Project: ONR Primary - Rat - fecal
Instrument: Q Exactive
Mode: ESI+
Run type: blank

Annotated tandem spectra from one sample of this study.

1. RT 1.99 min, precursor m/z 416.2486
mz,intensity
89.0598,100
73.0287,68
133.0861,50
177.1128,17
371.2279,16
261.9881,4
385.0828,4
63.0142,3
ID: Likely formula C17H34O10 ([M+NH4]+, ion C17H38NO10+). Likely class: Carboxylic acids and derivatives.
Assigned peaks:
- 73.0287: C3H5O2+
- 89.0598: C4H9O2+
- 133.0861: C6H13O3+
- 177.1128: C8H17O4+
- 371.2279: C16H35O9+
Chance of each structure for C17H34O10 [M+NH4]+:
- O=COCCOCCOCCOCCOCCOCCOCCOCCO (in silico) 0.21
- none of these 0.79

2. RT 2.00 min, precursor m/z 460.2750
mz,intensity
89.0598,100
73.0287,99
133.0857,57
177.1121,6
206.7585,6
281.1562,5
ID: Likely formula C19H38O11 ([M+NH4]+, ion C19H42NO11+).
Assigned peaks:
- 73.0287: C3H5O2+
- 89.0598: C4H9O2+
- 133.0857: C6H13O3+
- 177.1121: C8H17O4+
Chance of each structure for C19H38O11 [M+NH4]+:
- O=COCCOCCOCCOCCOCCOCCOCCOCCOCCO (in silico) 0.21
- none of these 0.79

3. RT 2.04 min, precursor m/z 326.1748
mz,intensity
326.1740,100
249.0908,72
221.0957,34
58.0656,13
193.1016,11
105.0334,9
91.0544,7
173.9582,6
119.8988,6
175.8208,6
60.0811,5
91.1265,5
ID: The ion is C20H24NO3+.
Assigned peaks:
- 58.0656: C3H8N+
- 60.0811: C3H10N+
- 91.0544: C7H7+
- 105.0334: C7H5O+
- 193.1016: C15H13+
- 221.0957: C16H13O+
- 249.0908: C17H13O2+
- 326.1740: precursor

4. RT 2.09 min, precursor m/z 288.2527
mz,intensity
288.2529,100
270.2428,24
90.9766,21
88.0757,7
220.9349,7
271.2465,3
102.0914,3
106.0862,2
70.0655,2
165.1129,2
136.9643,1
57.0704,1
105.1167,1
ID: The ion is C16H34NO3+.
Assigned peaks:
- 57.0704: C4H9+
- 70.0655: C4H8N+
- 88.0757: C4H10NO+
- 102.0914: C5H12NO+
- 106.0862: C4H12NO2+
- 270.2428: C16H32NO2+
- 288.2529: precursor

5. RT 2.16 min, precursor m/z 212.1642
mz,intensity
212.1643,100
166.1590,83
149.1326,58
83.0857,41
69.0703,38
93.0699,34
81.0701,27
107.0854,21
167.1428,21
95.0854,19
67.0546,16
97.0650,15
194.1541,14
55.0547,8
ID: The ion is C12H22NO2+.
Assigned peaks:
- 55.0547: C4H7+
- 67.0546: C5H7+
- 69.0703: C5H9+
- 81.0701: C6H9+
- 83.0857: C6H11+
- 93.0699: C7H9+
- 95.0854: C7H11+
- 97.0650: C6H9O+
- 107.0854: C8H11+
- 149.1326: C11H17+
- 166.1590: C11H20N+
- 167.1428: C11H19O+
- 194.1541: C12H20NO+
- 212.1643: precursor

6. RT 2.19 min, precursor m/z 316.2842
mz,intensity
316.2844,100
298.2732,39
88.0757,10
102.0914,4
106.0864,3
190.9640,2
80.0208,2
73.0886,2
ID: The ion is C18H38NO3+.
Assigned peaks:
- 88.0757: C4H10NO+
- 102.0914: C5H12NO+
- 106.0864: C4H12NO2+
- 298.2732: C18H36NO2+
- 316.2844: precursor

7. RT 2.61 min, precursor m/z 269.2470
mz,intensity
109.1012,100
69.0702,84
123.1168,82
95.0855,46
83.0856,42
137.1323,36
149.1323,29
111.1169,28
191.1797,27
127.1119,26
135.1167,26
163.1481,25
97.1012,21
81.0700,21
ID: Level 3: related to FA 16:1, with +CH2 (+14.0157 Da). Formula C17H32O2, [M+H]+. Probably one more CH2 (methylated form or homolog); the site is not known. The formula is firmer than the structure.
Assigned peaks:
- 69.0702: C5H9+
- 81.0700: C6H9+
- 83.0856: C6H11+
- 95.0855: C7H11+
- 97.1012: C7H13+
- 109.1012: C8H13+
- 111.1169: C8H15+
- 123.1168: C9H15+
- 127.1119: C8H15O+
- 135.1167: C10H15+
- 137.1323: C10H17+
- 191.1797: C14H23+

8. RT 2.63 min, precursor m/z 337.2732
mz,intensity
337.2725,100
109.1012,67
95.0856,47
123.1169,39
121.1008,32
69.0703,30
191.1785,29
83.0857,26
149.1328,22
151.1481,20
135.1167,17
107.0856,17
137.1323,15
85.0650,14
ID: The ion is C21H37O3+.
Assigned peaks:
- 69.0703: C5H9+
- 83.0857: C6H11+
- 85.0650: C5H9O+
- 95.0856: C7H11+
- 107.0856: C8H11+
- 109.1012: C8H13+
- 121.1008: C9H13+
- 123.1169: C9H15+
- 135.1167: C10H15+
- 137.1323: C10H17+
- 149.1328: C11H17+
- 151.1481: C11H19+
- 337.2725: precursor

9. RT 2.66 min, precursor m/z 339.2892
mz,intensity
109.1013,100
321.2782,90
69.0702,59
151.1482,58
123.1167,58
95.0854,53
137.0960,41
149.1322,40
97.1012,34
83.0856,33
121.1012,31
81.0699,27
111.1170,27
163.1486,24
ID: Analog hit: FA 18:2 | [M+H]+ | delta +58.0419 | +C3H6O. That gives C21H38O3 ([M+H]+). The scaffold is a hypothesis.
Assigned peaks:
- 69.0702: C5H9+
- 81.0699: C6H9+
- 83.0856: C6H11+
- 95.0854: C7H11+
- 97.1012: C7H13+
- 109.1013: C8H13+
- 111.1170: C8H15+
- 121.1012: C9H13+
- 123.1167: C9H15+
- 137.0960: C9H13O+
- 149.1322: C11H17+
- 151.1482: C11H19+
- 163.1486: C12H19+
- 321.2782: C21H37O2+

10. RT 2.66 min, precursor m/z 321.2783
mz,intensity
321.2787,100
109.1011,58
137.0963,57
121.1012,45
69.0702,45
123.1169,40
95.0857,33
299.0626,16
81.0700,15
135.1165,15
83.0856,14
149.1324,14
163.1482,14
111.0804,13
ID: The ion is C21H37O2+. Co-elutes with 9, which gives this ion as a fragment: possibly formed in the source.
Assigned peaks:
- 69.0702: C5H9+
- 81.0700: C6H9+
- 83.0856: C6H11+
- 95.0857: C7H11+
- 109.1011: C8H13+
- 111.0804: C7H11O+
- 121.1012: C9H13+
- 123.1169: C9H15+
- 135.1165: C10H15+
- 137.0963: C9H13O+
- 149.1324: C11H17+
- 163.1482: C12H19+
- 321.2787: precursor

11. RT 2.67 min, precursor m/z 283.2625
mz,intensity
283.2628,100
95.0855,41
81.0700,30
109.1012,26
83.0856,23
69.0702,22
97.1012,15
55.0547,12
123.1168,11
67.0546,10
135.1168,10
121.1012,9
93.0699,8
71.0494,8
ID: The ion is C18H35O2+.
Assigned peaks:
- 55.0547: C4H7+
- 67.0546: C5H7+
- 69.0702: C5H9+
- 71.0494: C4H7O+
- 81.0700: C6H9+
- 83.0856: C6H11+
- 93.0699: C7H9+
- 95.0855: C7H11+
- 97.1012: C7H13+
- 109.1012: C8H13+
- 121.1012: C9H13+
- 123.1168: C9H15+
- 135.1168: C10H15+
- 283.2628: precursor

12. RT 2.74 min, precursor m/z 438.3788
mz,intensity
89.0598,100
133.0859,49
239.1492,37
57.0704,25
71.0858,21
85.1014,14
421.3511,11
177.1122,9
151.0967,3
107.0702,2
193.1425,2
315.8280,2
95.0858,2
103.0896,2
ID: Likely formula C23H48O6 ([M+NH4]+, ion C23H52NO6+). Likely class: Organooxygen compounds.
Assigned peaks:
- 57.0704: C4H9+
- 71.0858: C5H11+
- 85.1014: C6H13+
- 239.1492: C10H23O6+
- 421.3511: C23H49O6+
Chance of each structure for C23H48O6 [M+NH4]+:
- 2-[2-[2-[2-(2-tridecoxyethoxy)ethoxy]ethoxy]ethoxy]ethanol, CCCCCCCCCCCCCOCCOCCOCCOCCOCCO 0.30
- none of these 0.70

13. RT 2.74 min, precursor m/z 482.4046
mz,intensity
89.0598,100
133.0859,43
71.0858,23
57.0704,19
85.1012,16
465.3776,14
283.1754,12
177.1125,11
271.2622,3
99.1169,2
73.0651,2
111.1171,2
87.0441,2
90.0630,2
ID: Likely formula C25H52O7 ([M+NH4]+, ion C25H56NO7+). Likely class: Organooxygen compounds.
Assigned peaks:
- 57.0704: C4H9+
- 71.0858: C5H11+
- 85.1012: C6H13+
- 283.1754: C12H27O7+
- 465.3776: C25H53O7+
Chance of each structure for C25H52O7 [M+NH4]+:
- CCCCCCCCCCCCCOCCOCCOCCOCCOCCOCCO 0.30
- CC(C)CCCCCCCCCCOCCOCCOCCOCCOCCOCCO 0.11
- none of these 0.59

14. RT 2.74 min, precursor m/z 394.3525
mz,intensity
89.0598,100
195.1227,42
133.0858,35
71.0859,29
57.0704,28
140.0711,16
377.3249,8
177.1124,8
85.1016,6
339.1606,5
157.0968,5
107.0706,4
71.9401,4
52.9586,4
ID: Likely formula C21H44O5 ([M+NH4]+, ion C21H48NO5+). Likely class: Organooxygen compounds.
Assigned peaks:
- 57.0704: C4H9+
- 71.0859: C5H11+
- 85.1016: C6H13+
- 107.0706: C4H11O3+
- 195.1227: C8H19O5+
- 377.3249: C21H45O5+
Chance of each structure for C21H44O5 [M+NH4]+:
- 2-[2-[2-(2-tridecoxyethoxy)ethoxy]ethoxy]ethanol, CCCCCCCCCCCCCOCCOCCOCCOCCO 0.30
- 2-[2-[2-[2-(11-methyldodecoxy)ethoxy]ethoxy]ethoxy]ethanol, CC(C)CCCCCCCCCCOCCOCCOCCOCCO 0.05
- none of these 0.65

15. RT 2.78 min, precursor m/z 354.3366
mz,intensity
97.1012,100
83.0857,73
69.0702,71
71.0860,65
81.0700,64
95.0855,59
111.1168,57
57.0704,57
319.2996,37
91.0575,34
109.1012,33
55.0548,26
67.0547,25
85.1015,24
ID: The ion is C22H44NO2+.
Assigned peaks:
- 55.0548: C4H7+
- 57.0704: C4H9+
- 67.0547: C5H7+
- 69.0702: C5H9+
- 71.0860: C5H11+
- 81.0700: C6H9+
- 83.0857: C6H11+
- 85.1015: C6H13+
- 95.0855: C7H11+
- 97.1012: C7H13+
- 109.1012: C8H13+
- 111.1168: C8H15+
- 319.2996: C22H39O+

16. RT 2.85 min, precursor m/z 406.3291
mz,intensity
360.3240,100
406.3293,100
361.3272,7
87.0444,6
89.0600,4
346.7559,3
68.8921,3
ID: The ion is C23H45NNaO3+. Another ion of the same compound would help confirm this.
Assigned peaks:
- 87.0444: C4H7O2+
- 360.3240: C22H43NNaO+
- 406.3293: precursor

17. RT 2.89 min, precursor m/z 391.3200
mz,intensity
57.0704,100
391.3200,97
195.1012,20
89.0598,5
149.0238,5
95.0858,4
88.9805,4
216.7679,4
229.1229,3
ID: The ion is C25H43O3+.
Assigned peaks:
- 57.0704: C4H9+
- 95.0858: C7H11+
- 195.1012: C11H15O3+
- 391.3200: precursor

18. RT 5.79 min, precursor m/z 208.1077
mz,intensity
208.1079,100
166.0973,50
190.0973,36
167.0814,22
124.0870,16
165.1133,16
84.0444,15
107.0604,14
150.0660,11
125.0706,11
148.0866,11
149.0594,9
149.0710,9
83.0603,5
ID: The ion is C10H14N3O2+.
Assigned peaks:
- 83.0603: C4H7N2+
- 84.0444: C4H6NO+
- 107.0604: C6H7N2+
- 124.0870: C6H10N3+
- 125.0706: C6H9N2O+
- 148.0866: C8H10N3+
- 149.0594: C9H9O2+
- 149.0710: C8H9N2O+
- 150.0660: C7H8N3O+
- 166.0973: C8H12N3O+
- 167.0814: C8H11N2O2+
- 190.0973: C10H12N3O+
- 208.1079: precursor

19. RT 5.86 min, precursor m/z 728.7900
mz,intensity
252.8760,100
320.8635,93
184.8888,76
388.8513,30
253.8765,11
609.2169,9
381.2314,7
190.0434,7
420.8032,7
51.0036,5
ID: Not annotated.

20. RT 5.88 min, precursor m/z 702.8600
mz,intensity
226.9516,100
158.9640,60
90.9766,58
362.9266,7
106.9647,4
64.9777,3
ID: No annotation.

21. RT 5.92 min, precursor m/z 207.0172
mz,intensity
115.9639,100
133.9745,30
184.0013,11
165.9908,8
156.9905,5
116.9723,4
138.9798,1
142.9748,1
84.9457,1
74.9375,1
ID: Unassigned.

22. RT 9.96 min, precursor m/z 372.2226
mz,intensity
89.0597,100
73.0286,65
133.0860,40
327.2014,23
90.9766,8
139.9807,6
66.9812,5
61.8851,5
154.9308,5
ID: Likely formula C15H30O9 ([M+NH4]+, ion C15H34NO9+). Likely class: Carboxylic acids and derivatives.
Assigned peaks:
- 73.0286: C3H5O2+
- 89.0597: C4H9O2+
- 133.0860: C6H13O3+
- 327.2014: C14H31O8+
Chance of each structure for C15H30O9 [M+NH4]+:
- O=COCCOCCOCCOCCOCCOCCOCCO (in silico) 0.22
- O=C(O)CCOCCOCCOCCOCCOCCOCCO 0.05
- none of these 0.73

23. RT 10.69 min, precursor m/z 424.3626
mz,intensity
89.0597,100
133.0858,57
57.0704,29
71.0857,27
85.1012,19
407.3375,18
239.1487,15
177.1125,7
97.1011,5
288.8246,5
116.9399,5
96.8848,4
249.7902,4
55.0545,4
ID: [M+NH4]+ of C22H46O6: Laureth-5, CCCCCCCCCCCCOCCOCCOCCOCCOCCO, or an isomer much like it. Likely class: Organooxygen compounds.
Assigned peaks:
- 57.0704: C4H9+
- 71.0857: C5H11+
- 85.1012: C6H13+
- 97.1011: C7H13+
- 239.1487: C10H23O6+
- 407.3375: C22H47O6+
Chance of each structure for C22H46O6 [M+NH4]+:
- Laureth-5, CCCCCCCCCCCCOCCOCCOCCOCCOCCO 0.34
- CCCCCC(C)CCCCCOCCOCCOCCOCCOCCO 0.07
- CCCCCCCCC(C)CCOCCOCCOCCOCCOCCO 0.06
- CCCCCCC(C)CCCCOCCOCCOCCOCCOCCO 0.03
- none of these 0.50

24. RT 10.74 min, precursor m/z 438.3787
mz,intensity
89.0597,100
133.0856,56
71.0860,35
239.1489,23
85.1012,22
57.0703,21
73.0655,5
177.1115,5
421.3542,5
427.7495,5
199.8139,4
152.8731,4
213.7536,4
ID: Likely formula C23H48O6 ([M+NH4]+, ion C23H52NO6+). Likely class: Organooxygen compounds.
Assigned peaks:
- 57.0703: C4H9+
- 71.0860: C5H11+
- 73.0655: C4H9O+
- 85.1012: C6H13+
- 239.1489: C10H23O6+
- 421.3542: C23H49O6+
Chance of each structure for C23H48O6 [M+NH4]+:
- 2-[2-[2-[2-(2-tridecoxyethoxy)ethoxy]ethoxy]ethoxy]ethanol, CCCCCCCCCCCCCOCCOCCOCCOCCOCCO 0.30
- none of these 0.70

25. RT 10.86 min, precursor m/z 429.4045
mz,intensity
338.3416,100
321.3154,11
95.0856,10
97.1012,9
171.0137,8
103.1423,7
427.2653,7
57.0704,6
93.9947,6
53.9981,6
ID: The ion is C25H53N2O3+.
Assigned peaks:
- 53.9981: C2NO+
- 57.0704: C4H9+
- 95.0856: C7H11+
- 97.1012: C7H13+
- 321.3154: C22H41O+
- 338.3416: C22H44NO+

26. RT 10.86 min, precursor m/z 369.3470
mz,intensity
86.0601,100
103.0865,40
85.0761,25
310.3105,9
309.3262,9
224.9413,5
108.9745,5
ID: Likely formula C22H44N2O2 ([M+H]+, ion C22H45N2O2+).
Assigned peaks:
- 85.0761: C4H9N2+
- 86.0601: C4H8NO+
- 103.0865: C4H11N2O+
- 309.3262: C20H41N2+
- 310.3105: C20H40NO+
Chance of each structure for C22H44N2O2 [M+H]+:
- CCCCCCCCCCCCCCCCCC(=O)NCCNC(C)=O (in silico) 0.17
- none of these 0.83
